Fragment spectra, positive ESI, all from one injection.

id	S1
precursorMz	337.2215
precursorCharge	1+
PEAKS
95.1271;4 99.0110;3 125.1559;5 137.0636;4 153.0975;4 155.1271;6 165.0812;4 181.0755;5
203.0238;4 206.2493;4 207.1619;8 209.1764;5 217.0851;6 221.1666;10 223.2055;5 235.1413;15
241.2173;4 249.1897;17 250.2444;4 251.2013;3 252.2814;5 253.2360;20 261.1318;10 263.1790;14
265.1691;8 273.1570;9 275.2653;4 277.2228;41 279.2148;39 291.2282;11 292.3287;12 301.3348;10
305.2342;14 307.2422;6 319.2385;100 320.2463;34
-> Unknown. RT 6.1 min.

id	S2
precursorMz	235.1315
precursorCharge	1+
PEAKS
95.0487;10(C6H7O+) 107.0486;2 113.0594;9(C6H9O2+) 123.0802;7(C8H11O+) 128.9532;6 133.0647;2 135.0802;10(C9H11O+) 136.0756;9
138.0914;2 147.0801;6(C10H11O+) 149.0594;30(C9H9O2+) 149.0961;5(C10H13O+) 150.0625;2 151.0387;3 151.0751;13(C9H11O2+) 161.0959;9(C11H13O+)
163.1116;4(C11H15O+) 165.0906;5(C10H13O2+) 175.1115;5(C12H15O+) 177.1271;3 179.0700;45(C10H11O3+) 179.1062;4(C11H15O2+) 189.0906;10(C12H13O2+) 189.1270;42(C13H17O+)
193.0201;4 217.1220;100(C14H17O2+) 217.1614;3 235.1333;57(precursor)
-> C14H19O3+; most likely C14H18O3 as [M+H]+. No structure assigned. (p = 0.97). RT 8.4 min.
Ranked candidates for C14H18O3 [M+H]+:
  CCOc1ccc(C2(C(=O)O)CC2(C)C)cc1: 6%
  3-(4-ethoxyphenyl)-4-methylpent-2-enoic acid, CCOc1ccc(C(=CC(=O)O)C(C)C)cc1: 4%
  something else: 90%

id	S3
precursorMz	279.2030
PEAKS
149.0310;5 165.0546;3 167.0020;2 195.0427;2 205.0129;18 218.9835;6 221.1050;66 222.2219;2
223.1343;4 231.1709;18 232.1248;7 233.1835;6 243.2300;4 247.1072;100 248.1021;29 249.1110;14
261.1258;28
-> Unassigned. RT 8.9 min.

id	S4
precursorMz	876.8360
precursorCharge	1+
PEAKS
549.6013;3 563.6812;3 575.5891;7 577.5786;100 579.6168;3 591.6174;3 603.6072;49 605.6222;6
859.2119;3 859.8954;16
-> No annotation. RT 72.8 min.

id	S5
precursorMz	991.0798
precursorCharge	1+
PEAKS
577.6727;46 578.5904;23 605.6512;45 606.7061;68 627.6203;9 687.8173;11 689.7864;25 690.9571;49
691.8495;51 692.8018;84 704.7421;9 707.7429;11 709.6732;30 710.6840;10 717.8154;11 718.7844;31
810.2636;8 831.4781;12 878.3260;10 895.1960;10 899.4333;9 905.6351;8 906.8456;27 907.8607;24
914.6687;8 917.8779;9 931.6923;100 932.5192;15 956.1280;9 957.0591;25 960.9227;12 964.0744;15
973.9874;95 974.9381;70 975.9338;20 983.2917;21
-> Unassigned. RT 75.1 min.

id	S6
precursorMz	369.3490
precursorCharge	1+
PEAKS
95.0850;4(C7H11+) 97.1006;2(C7H13+) 107.0850;1(C8H11+) 109.1007;6(C8H13+) 111.1164;1(C8H15+) 121.1007;2(C9H13+) 123.1164;3(C9H15+) 133.1008;2(C10H13+)
135.1164;8(C10H15+) 137.1320;1(C10H17+) 147.1165;10(C11H15+) 149.1321;5(C11H17+) 151.1476;1(C11H19+) 161.1321;10(C12H17+) 163.1477;3(C12H19+) 175.1477;6(C13H19+)
177.1630;1(C13H21+) 189.1632;5(C14H21+) 193.1945;2(C14H25+) 201.1632;2(C15H21+) 203.1788;4(C15H23+) 205.1944;2(C15H25+) 215.1789;5(C16H23+) 217.1945;2(C16H25+)
219.2099;2(C16H27+) 229.1945;3(C17H25+) 233.2257;3(C17H29+) 243.2100;6(C18H27+) 245.2256;2(C18H29+) 247.2414;2(C18H31+) 257.2257;5(C19H29+) 259.2411;5(C19H31+)
261.2570;1(C19H33+) 273.2570;3(C20H33+) 287.2725;4(C21H35+) 369.3502;100(precursor)
-> The ion is C27H45+. Likely class: Steroids and steroid derivatives. (p = 1.00). RT 75.8 min.

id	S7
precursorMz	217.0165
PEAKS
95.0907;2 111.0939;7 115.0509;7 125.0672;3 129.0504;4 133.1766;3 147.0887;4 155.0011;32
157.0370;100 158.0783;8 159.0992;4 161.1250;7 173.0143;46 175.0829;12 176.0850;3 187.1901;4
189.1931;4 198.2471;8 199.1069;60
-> No annotation. RT 80.0 min.

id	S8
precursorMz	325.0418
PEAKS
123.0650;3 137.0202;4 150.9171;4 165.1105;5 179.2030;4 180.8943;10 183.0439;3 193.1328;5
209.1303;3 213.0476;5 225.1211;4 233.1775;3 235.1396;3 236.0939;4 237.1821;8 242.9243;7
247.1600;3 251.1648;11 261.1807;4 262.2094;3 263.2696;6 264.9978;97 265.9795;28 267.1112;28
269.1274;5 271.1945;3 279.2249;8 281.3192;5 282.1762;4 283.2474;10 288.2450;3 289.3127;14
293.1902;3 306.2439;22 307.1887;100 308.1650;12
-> Not annotated. RT 81.5 min.

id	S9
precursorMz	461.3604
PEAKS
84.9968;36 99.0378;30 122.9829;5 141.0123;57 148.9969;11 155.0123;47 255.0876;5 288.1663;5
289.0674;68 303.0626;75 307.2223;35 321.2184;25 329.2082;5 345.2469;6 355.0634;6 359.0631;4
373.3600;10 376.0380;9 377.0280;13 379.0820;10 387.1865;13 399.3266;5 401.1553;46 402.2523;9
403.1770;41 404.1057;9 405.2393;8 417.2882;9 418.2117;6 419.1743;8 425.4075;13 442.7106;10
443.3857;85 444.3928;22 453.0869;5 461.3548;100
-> No confident match or formula. RT 82.6 min.

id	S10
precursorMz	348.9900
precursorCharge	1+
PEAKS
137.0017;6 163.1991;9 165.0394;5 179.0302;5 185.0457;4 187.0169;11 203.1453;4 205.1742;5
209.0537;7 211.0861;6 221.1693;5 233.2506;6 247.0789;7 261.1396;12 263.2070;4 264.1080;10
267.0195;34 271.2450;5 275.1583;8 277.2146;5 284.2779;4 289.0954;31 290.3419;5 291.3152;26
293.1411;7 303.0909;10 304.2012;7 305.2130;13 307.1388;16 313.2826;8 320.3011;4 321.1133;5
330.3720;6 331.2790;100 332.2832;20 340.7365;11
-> Unknown. RT 83.9 min.

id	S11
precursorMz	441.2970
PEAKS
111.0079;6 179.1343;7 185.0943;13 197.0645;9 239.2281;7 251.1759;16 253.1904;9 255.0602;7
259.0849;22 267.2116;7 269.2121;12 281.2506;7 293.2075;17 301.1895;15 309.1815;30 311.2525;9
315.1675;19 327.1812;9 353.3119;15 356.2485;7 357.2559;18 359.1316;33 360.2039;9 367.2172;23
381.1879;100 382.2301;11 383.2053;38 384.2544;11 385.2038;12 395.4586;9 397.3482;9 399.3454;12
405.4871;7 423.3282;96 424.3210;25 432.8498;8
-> No annotation. RT 85.2 min.

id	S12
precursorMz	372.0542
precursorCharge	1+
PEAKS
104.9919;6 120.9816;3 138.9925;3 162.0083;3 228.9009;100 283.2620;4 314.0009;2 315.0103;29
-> Not annotated. RT 86.5 min.

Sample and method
Organism or sample type: Homo sapiens
Mass spectrometer: LTQ Orbitrap Velos
Preparation in this study: MPLEx chloroform/methanol extraction; lipid (organic) phase dried and analysed by LC-MS/MS in positive mode on an LTQ Orbitrap Velos.
Treatment: MERS-CoV delta35 mutant infection
Method: lipidomics, positive mode
Material: Calu-3 2B4 cells
Time: 0 hours
Project: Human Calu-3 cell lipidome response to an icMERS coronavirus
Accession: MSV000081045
